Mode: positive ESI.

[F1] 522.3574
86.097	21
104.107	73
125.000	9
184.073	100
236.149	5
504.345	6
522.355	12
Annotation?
Lipid: LPC 18:1 (C26H52NO7P, [M+H]+). RT 5.2 min.
Peak formulas, by exact mass: 86.097: C5H12N+ | 104.107: C5H14NO+ | 125.000: C2H6O4P+ | 184.073: C5H15NO4P+ | 504.345: C26H51NO6P+ (H2O lost) | 522.355: precursor

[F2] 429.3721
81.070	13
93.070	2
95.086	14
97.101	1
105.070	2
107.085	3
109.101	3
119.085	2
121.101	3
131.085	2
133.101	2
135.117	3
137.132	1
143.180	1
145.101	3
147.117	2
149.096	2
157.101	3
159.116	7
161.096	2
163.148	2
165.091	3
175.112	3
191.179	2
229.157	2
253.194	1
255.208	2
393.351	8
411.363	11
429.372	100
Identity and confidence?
Likely formula C29H48O2 ([M+H]+, ion C29H49O2+). Class: Steroids and steroid derivatives. Confidence 0.82. RT 6.3 min.
Structure candidates for C29H48O2 [M+H]+, most likely first: CCC(CCC(C)C1CCC2C3C(=O)C=C4CC(O)CCC4(C)C3CCC12C)C(C)C: 45% | CCC(CCC(C)C1CCC2C3C(C=O)=C4CC(O)CCC4(C)C3CCC12C)C(C)C: 7% | Stigmastane-3,6-dione, CCC(CCC(C)C1CCC2C3CC(=O)C4CC(=O)CCC4(C)C3CCC12C)C(C)C: 5% | CCC(CCC(C)C1CCC2C3C(=O)C(=O)C4CCCCC4(C)C3CCC12C)C(C)C: 4% | CC(C)CCCC(C)C1CCC2C3C(O)C=C4C(C)(CCC(O)C45CC5)C3CCC12C: 3% | other: 36%
Peak formulas, by exact mass: 81.070: C6H9+ | 93.070: C7H9+ | 95.086: C7H11+ | 97.101: C7H13+ | 105.070: C8H9+ | 107.085: C8H11+ | 109.101: C8H13+ | 119.085: C9H11+ | 121.101: C9H13+ | 131.085: C10H11+ | 133.101: C10H13+ | 135.117: C10H15+ | 137.132: C10H17+ | 143.180: C10H23+ | 145.101: C11H13+ | 147.117: C11H15+ | 149.096: C10H13O+ | 157.101: C12H13+ | 159.116: C12H15+ | 161.096: C11H13O+ | 163.148: C12H19+ | 165.091: C10H13O2+ | 175.112: C12H15O+ | 191.179: C14H23+ | 393.351: C29H45+ (2 H2O lost) | 411.363: C29H47O+ (H2O lost) | 429.372: precursor

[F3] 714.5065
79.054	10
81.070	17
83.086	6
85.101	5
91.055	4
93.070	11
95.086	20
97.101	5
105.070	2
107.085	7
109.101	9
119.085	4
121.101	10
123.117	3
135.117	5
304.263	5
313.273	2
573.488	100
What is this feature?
PE 34:3, C39H72NO8P, [M+H]+; phosphatidylethanolamine by its class-specific fragments. Sum composition; the individual chains are not resolved. RT 7.7 min.
Peak formulas, by exact mass: 79.054: C6H7+ | 81.070: C6H9+ | 83.086: C6H11+ | 85.101: C6H13+ | 91.055: C7H7+ | 93.070: C7H9+ | 95.086: C7H11+ | 97.101: C7H13+ | 107.085: C8H11+ | 109.101: C8H13+ | 119.085: C9H11+ | 121.101: C9H13+ | 135.117: C10H15+ | 304.263: C20H34NO+ | 573.488: C37H65O4+

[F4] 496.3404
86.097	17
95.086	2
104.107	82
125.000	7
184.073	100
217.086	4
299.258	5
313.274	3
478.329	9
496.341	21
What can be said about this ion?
Lipid: LPC 16:0 (C24H50NO7P, [M+H]+). RT 5.1 min.
Peak formulas, by exact mass: 86.097: C5H12N+ | 104.107: C5H14NO+ | 125.000: C2H6O4P+ | 184.073: C5H15NO4P+ | 299.258: C18H35O3+ | 478.329: C24H49NO6P+ (H2O lost) | 496.341: precursor

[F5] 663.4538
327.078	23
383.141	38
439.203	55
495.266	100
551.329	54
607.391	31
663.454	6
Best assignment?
Neutral formula C42H63O4P ([M+H]+); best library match Tris(2,4-di-tert-butylphenyl)phosphate, SMILES CC(C)(C)c1ccc(OP(=O)(Oc2ccc(C(C)(C)C)cc2C(C)(C)C)Oc2ccc(C(C)(C)C)cc2C(C)(C)C)c(C(C)(C)C)c1. (Organic acids and derivatives > Organic phosphoric acids and derivatives). RT 7.6 min.
Peak formulas, by exact mass: 383.141: C22H24O4P+ | 439.203: C26H32O4P+ | 495.266: C30H40O4P+ | 551.329: C34H48O4P+ | 607.391: C38H56O4P+ (C4H8 lost) | 663.454: precursor

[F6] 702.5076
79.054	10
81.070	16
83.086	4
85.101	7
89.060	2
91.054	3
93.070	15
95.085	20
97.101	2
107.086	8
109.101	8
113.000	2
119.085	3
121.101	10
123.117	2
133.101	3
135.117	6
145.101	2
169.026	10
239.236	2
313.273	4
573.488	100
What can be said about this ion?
The ion is C38H73NO8P+. Class: Glycerophospholipids. Confidence 0.99. RT 7.7 min.
Peak formulas, by exact mass: 79.054: C6H7+ | 81.070: C6H9+ | 85.101: C6H13+ | 93.070: C7H9+ | 95.085: C7H11+ | 107.086: C8H11+ | 109.101: C8H13+ | 121.101: C9H13+ | 135.117: C10H15+ | 169.026: C4H10O5P+ | 573.488: C37H65O4+

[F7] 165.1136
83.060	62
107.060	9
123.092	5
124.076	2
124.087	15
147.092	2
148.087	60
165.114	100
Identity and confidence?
The ion is C8H13N4+. Confidence 1.00. RT 7.7 min.
Peak formulas, by exact mass: 83.060: C4H7N2+ (C4H6N2 lost) | 107.060: C6H7N2+ (C2H6N2 lost) | 123.092: C7H11N2+ (CH2N2 lost) | 124.087: C6H10N3+ (C2H3N lost) | 148.087: C8H10N3+ (NH3 lost) | 165.114: precursor

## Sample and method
Listed for the study as a whole: Pseudomonas, Bacillus, Melon
Acquired on: Q Exactive
Treatment: uninoculated control
Material: soil
Title: bacterized plants
Repository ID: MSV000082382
